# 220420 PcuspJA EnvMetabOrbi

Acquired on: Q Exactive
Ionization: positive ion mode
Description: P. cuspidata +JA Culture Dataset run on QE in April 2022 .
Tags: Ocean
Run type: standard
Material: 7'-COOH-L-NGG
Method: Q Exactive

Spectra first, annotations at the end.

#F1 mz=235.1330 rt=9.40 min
235.133 , 100 (precursor)
218.111 , 4
217.122 , 14 (C14H17O2+)
189.128 , 6 (C13H17O+)
189.095 , 4
179.070 , 69 (C10H11O3+)
175.112 , 3 (C12H15O+)
175.076 , 3 (C11H11O2+)
165.091 , 3 (C10H13O2+)
161.060 , 12 (C10H9O2+)
151.076 , 7 (C9H11O2+)
101.060 , 5 (C5H9O2+)
98.919 , 6
#F2 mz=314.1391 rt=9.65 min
180.102 , 100 (C10H14NO2+)
148.061 , 20 (C5H10NO4+)
135.044 , 48 (C8H7O2+)
130.050 , 9 (C5H8NO3+)
121.101 , 10
102.055 , 5 (C4H8NO2+)
93.070 , 15 (C7H9+)
84.045 , 4 (C4H6NO+)
75.044 , 2
#F3 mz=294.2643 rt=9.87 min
277.238 , 28 (C15H33O4+)
215.201 , 4 (C13H27O2+)
184.889 , 4
158.964 , 3
151.097 , 73 (C6H15O4+)
133.086 , 31
107.071 , 5 (C4H11O3+)
90.977 , 10
89.060 , 100
87.044 , 2
85.101 , 21 (C6H13+)
80.948 , 5
#F4 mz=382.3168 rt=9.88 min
365.290 , 39 (C19H41O6+)
314.145 , 4
314.112 , 5
259.228 , 4
239.150 , 21 (C10H23O6+)
215.201 , 7
211.152 , 2
195.122 , 4 (C8H19O5+)
177.112 , 10 (C8H17O4+)
171.176 , 2
151.096 , 3
145.043 , 4
133.086 , 51 (C6H13O3+)
129.048 , 3
120.987 , 2
89.060 , 100 (C4H9O2+)
85.101 , 23 (C6H13+)
80.948 , 3
#F5 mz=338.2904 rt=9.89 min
338.287 , 5 (precursor)
321.264 , 49 (C17H37O5+)
314.052 , 3
314.020 , 3
313.985 , 3
215.202 , 4
195.123 , 39 (C8H19O5+)
184.889 , 8
177.112 , 7
151.096 , 4 (C6H15O4+)
147.081 , 3
133.086 , 39
107.071 , 5 (C4H11O3+)
101.060 , 3
90.977 , 3
89.060 , 100
85.101 , 13 (C6H13+)
80.948 , 2
#F6 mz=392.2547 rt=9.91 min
392.255 , 44 (precursor)
374.244 , 81 (C21H32N3O3+)
308.197 , 100 (C16H26N3O3+)
290.186 , 4 (C16H24N3O2+)
224.140 , 17 (C11H18N3O2+)
207.113 , 26 (C11H15N2O2+)
150.027 , 4
149.024 , 7 (C8H5O3+)
102.091 , 2
#F7 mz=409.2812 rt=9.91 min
392.255 , 100 (C21H34N3O4+)
374.244 , 68 (C21H32N3O3+)
308.197 , 74 (C16H26N3O3+)
290.186 , 3
224.140 , 10 (C11H18N3O2+)
207.113 , 15 (C11H15N2O2+)
#F8 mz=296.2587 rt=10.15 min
296.259 , 26 (precursor)
279.232 , 100 (C18H31O2+)
261.222 , 33 (C18H29O+)
243.211 , 23 (C18H27+)
153.127 , 40 (C10H17O+)
149.096 , 81 (C10H13O+)
142.050 , 26
137.096 , 23
135.117 , 41 (C10H15+)
130.050 , 28
121.101 , 91
114.055 , 26 (C5H8NO2+)
109.101 , 28 (C8H13+)
107.086 , 40 (C8H11+)
95.086 , 56 (C7H11+)
93.070 , 67 (C7H9+)
84.045 , 31 (C4H6NO+)
81.070 , 50 (C6H9+)
#F9 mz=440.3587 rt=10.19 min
423.332 , 17 (C22H47O7+)
405.166 , 3
314.154 , 4
283.176 , 22 (C12H27O7+)
273.243 , 3
239.150 , 3
229.216 , 5 (C14H29O2+)
195.123 , 3
184.889 , 4
177.113 , 18 (C8H17O4+)
158.964 , 8
133.086 , 54 (C6H13O3+)
117.091 , 4
99.117 , 3
90.977 , 17
89.060 , 100 (C4H9O2+)
85.101 , 20 (C6H13+)
80.948 , 4
#F10 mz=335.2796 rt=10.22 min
314.149 , 9
246.933 , 5
217.122 , 8
195.123 , 19 (C8H19O5+)
165.069 , 5
151.096 , 5 (C6H15O4+)
133.086 , 27
121.101 , 4
111.990 , 4
99.117 , 5 (C7H15+)
97.102 , 4 (C7H13+)
90.977 , 14
89.060 , 100
85.101 , 24 (C6H13+)
82.945 , 11
80.948 , 31
#F11 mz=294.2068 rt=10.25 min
277.180 , 3
221.118 , 100 (C13H17O3+)
203.107 , 41
179.107 , 8 (C11H15O2+)
175.112 , 9 (C12H15O+)
165.055 , 20 (C9H9O3+)
161.096 , 34 (C11H13O+)
#F12 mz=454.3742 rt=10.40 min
429.741 , 2
408.716 , 2
314.155 , 4
314.113 , 3
283.175 , 63 (C12H27O7+)
239.149 , 5 (C10H23O6+)
195.123 , 4 (C8H19O5+)
177.112 , 20 (C8H17O4+)
133.086 , 66 (C6H13O3+)
107.967 , 2
90.977 , 4
89.060 , 100 (C4H9O2+)
87.044 , 4
82.945 , 3
#F13 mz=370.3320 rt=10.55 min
352.322 , 34 (C22H42NO2+)
335.295 , 100 (C22H39O2+)
317.285 , 15
227.128 , 11
163.148 , 11 (C12H19+)
137.133 , 11 (C10H17+)
135.117 , 10 (C10H15+)
123.117 , 25 (C9H15+)
121.101 , 13
109.101 , 42 (C8H13+)
107.967 , 11
107.086 , 10 (C8H11+)
97.101 , 13 (C7H13+)
95.086 , 76 (C7H11+)
93.070 , 10 (C7H9+)
83.086 , 17 (C6H11+)
81.070 , 69 (C6H9+)
80.948 , 10
#F14 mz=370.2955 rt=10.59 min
352.321 , 4
335.294 , 4
325.329 , 4
314.155 , 4
227.128 , 100 (C12H19O4+)
209.118 , 4
165.091 , 56 (C10H13O2+)
147.081 , 5 (C10H11O+)
139.075 , 7 (C8H11O2+)
133.086 , 18
121.065 , 78 (C8H9O+)
107.967 , 8
95.085 , 4
93.070 , 10 (C7H9+)
90.977 , 4
89.060 , 26
85.101 , 21 (C6H13+)
80.948 , 9
#F15 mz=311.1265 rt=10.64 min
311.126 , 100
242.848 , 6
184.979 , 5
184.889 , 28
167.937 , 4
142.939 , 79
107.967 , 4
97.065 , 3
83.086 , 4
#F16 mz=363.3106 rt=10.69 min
226.951 , 3
195.123 , 60 (C8H19O5+)
177.112 , 7
158.965 , 10
151.097 , 9 (C6H15O4+)
149.023 , 3
133.086 , 49
107.070 , 5 (C4H11O3+)
90.977 , 21
89.060 , 100
80.948 , 2
#F17 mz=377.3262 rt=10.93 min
195.123 , 78 (C8H19O5+)
177.112 , 10
151.097 , 8 (C6H15O4+)
133.086 , 59
107.070 , 8 (C4H11O3+)
89.060 , 100
#F18 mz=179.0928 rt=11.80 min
179.093 , 19 (precursor)
162.103 , 2
161.082 , 3
138.102 , 4
138.086 , 2
138.066 , 3
137.082 , 100 (C6H9N4+)
136.087 , 2
120.056 , 5 (C6H6N3+)
110.071 , 3
97.076 , 2
97.040 , 14 (C4H5N2O+)
95.060 , 25 (C5H7N2+)
#F19 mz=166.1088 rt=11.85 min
166.109 , 28 (precursor)
149.082 , 17 (C7H9N4+)
125.082 , 100 (C5H9N4+)
124.087 , 84 (C6H10N3+)
84.056 , 2
84.045 , 4
84.028 , 4
83.024 , 7
#F20 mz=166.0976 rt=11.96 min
166.098 , 24 (precursor)
149.082 , 3
125.082 , 21
125.071 , 7 (C6H9N2O+)
124.087 , 100 (C6H10N3+)
#F21 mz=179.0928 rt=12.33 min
179.093 , 17 (precursor)
161.082 , 2
138.102 , 3
138.067 , 3
137.082 , 100 (C6H9N4+)
136.087 , 2
120.056 , 3
110.071 , 4
97.076 , 2
97.040 , 13 (C4H5N2O+)
96.056 , 2
95.061 , 25 (C5H7N2+)
#F22 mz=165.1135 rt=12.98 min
165.114 , 55 (precursor)
148.087 , 50 (C8H10N3+)
124.087 , 82 (C6H10N3+)
107.060 , 53 (C6H7N2+)
83.061 , 100 (C4H7N2+)
#F23 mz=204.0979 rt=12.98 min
204.098 , 100 (precursor)
187.098 , 3
163.098 , 2
162.907 , 1
162.076 , 2 (C6H12NO4+)
158.118 , 6
158.093 , 6 (C6H12N3O2+)
146.071 , 1
144.066 , 1
132.102 , 1 (C6H14NO2+)
132.077 , 15 (C4H10N3O2+)
122.071 , 5 (C6H8N3+)
121.966 , 1
116.071 , 9 (C5H10NO2+)
115.050 , 1
112.087 , 2 (C5H10N3+)
90.055 , 25 (C3H8NO2+)
86.071 , 2 (C3H8N3+)
#F24 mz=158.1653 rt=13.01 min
158.165 , 15 (precursor)
147.990 , 4
141.139 , 33 (C8H17N2+)
138.953 , 3
129.979 , 21
125.003 , 5
116.972 , 12
115.123 , 7 (C6H15N2+)
113.984 , 3
111.969 , 27
106.992 , 9
102.091 , 9
98.097 , 100 (C6H12N+)
97.008 , 5
88.953 , 4
87.092 , 9 (C4H11N2+)
84.044 , 4
#F25 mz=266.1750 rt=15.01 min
266.175 , 81 (precursor)
249.113 , 2
210.112 , 3
198.112 , 3
156.066 , 4
142.050 , 100 (C6H8NO3+)
137.133 , 28 (C10H17+)
130.050 , 27 (C5H8NO3+)
114.055 , 51 (C5H8NO2+)
95.086 , 9 (C7H11+)
84.045 , 32 (C4H6NO+)
81.070 , 16 (C6H9+)

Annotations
F1 (235.1330): The ion is C14H19O3+. (p = 1.00)
F2 (314.1391): Tentative composition C18H20NO4+. (p = 0.77)
F3 (294.2643): C15H36NO4+; most likely C15H32O4 as [M+NH4]+. No structure assigned. Class: Organooxygen compounds.
Possible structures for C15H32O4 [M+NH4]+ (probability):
45% 2-[2-(2-nonoxyethoxy)ethoxy]ethanol, CCCCCCCCCOCCOCCOCCO
4% 2-[2-[2-(7-methyloctoxy)ethoxy]ethoxy]ethanol, CC(C)CCCCCCOCCOCCOCCO
51% not listed
F4 (382.3168): C19H44NO6+; most likely C19H40O6 as [M+NH4]+. No structure assigned. Class: Organooxygen compounds.
Possible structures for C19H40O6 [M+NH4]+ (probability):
30% 3,6,9,12,15-Pentaoxatetracosan-1-ol, CCCCCCCCCOCCOCCOCCOCCOCCO
5% CC(C)CCCCCCOCCOCCOCCOCCOCCO
3% CCCCCC(C)CCOCCOCCOCCOCCOCCO
62% not listed
F5 (338.2904): C17H40NO5+; most likely C17H36O5 as [M+NH4]+. No structure assigned. Class: Organooxygen compounds. (p = 0.99).
Possible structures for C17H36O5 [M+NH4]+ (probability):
34% 2-[2-[2-(2-nonoxyethoxy)ethoxy]ethoxy]ethanol, CCCCCCCCCOCCOCCOCCOCCO
6% 2-[2-[2-[2-(7-methyloctoxy)ethoxy]ethoxy]ethoxy]ethanol, CC(C)CCCCCCOCCOCCOCCOCCO
60% not listed
F6 (392.2547): The ion is C21H34N3O4+. (p = 1.00) May be an in-source fragment of F7.
F7 (409.2812): Tentative composition C21H37N4O4+.
F8 (296.2587): Tentative composition C18H34NO2+.
F9 (440.3587): C22H50NO7+; most likely C22H46O7 as [M+NH4]+. No structure assigned. Class: Organooxygen compounds.
Possible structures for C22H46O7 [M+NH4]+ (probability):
45% CCCCCCCCCCOCCOCCOCCOCCOCCOCCO
6% CC(C)CCCCCCCOCCOCCOCCOCCOCCOCCO
49% not listed
F10 (335.2796): C18H39O5+; most likely C18H38O5 as [M+H]+. No structure assigned.
Possible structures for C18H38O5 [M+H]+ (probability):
44% 2-[2-[2-(2-decoxyethoxy)ethoxy]ethoxy]ethanol, CCCCCCCCCCOCCOCCOCCOCCO
4% 2-[2-[2-[2-(8-methylnonoxy)ethoxy]ethoxy]ethoxy]ethanol, CC(C)CCCCCCCOCCOCCOCCOCCO
3% 2-[2-[2-[2-(3-methylnonoxy)ethoxy]ethoxy]ethoxy]ethanol, CCCCCCC(C)CCOCCOCCOCCOCCO
49% not listed
F11 (294.2068): The ion is C17H28NO3+. Class: Benzene and substituted derivatives.
F12 (454.3742): C23H52NO7+; most likely C23H48O7 as [M+NH4]+. No structure assigned. (p = 0.98).
Possible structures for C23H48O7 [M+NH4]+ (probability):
13% CCCCCCCCCCCOCCOCCOCCOCCOCCOCCO
11% CCCCCCCCCC(C)OCCOCCOCCOCCOCCOCCO (in silico)
3% CCCCCCC(CCCC)OCCOCCOCCOCCOCCOCCO
3% CCCCCCCCC(CC)OCCOCCOCCOCCOCCOCCO (in silico)
70% not listed
F13 (370.3320): The ion is C22H44NO3+. (p = 0.99)
F14 (370.2955): C21H40NO4+; most likely C21H36O4 as [M+NH4]+. No structure assigned. Class: Phenol ethers.
Possible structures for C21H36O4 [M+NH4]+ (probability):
29% CCCCCCC(C)(C)c1ccc(OCCOCCOCCO)cc1
71% not listed
F15 (311.1265): Unknown.
F16 (363.3106): C20H43O5+; most likely C20H42O5 as [M+H]+. No structure assigned. Class: Organooxygen compounds.
Possible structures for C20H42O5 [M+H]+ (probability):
30% 3,6,9,12-Tetraoxatetracosan-1-ol, CCCCCCCCCCCCOCCOCCOCCOCCO
3% 2-[2-[2-[2-(3-methylundecoxy)ethoxy]ethoxy]ethoxy]ethanol, CCCCCCCCC(C)CCOCCOCCOCCOCCO
3% 2-[2-[2-(2-dodecan-2-yloxyethoxy)ethoxy]ethoxy]ethanol, CCCCCCCCCCC(C)OCCOCCOCCOCCO
64% not listed
F17 (377.3262): C21H45O5+; most likely C21H44O5 as [M+H]+. No structure assigned. Class: Organooxygen compounds.
Possible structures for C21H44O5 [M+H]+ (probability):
46% 2-[2-[2-(2-tridecoxyethoxy)ethoxy]ethoxy]ethanol, CCCCCCCCCCCCCOCCOCCOCCOCCO
3% 2-[2-[2-[2-(11-methyldodecoxy)ethoxy]ethoxy]ethoxy]ethanol, CC(C)CCCCCCCCCCOCCOCCOCCOCCO
51% not listed
F18 (179.0928): The ion is C8H11N4O+.
F19 (166.1088): The ion is C7H12N5+.
F20 (166.0976): C8H12N3O+; most likely C8H11N3O as [M+H]+. No structure assigned. Class: Organonitrogen compounds. (p = 1.00).
Possible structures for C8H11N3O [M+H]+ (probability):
8% N-(2,5-dimethylpyrimidin-4-yl)acetamide, CC(=O)Nc1nc(C)ncc1C (in silico)
6% N-(2,6-dimethylpyrimidin-4-yl)acetamide, CC(=O)Nc1cc(C)nc(C)n1 (in silico)
6% N-(4,6-dimethylpyrimidin-2-yl)acetamide, CC(=O)Nc1nc(C)cc(C)n1
80% not listed
F21 (179.0928): The ion is C8H11N4O+. (p = 1.00)
F22 (165.1135): The ion is C8H13N4+.
F23 (204.0979): C7H14N3O4+; most likely C7H13N3O4 as [M+H]+. No structure assigned.
F24 (158.1653): C8H20N3+; most likely C8H19N3 as [M+H]+. No structure assigned. (p = 0.96)
F25 (266.1750): The ion is C15H24NO3+.
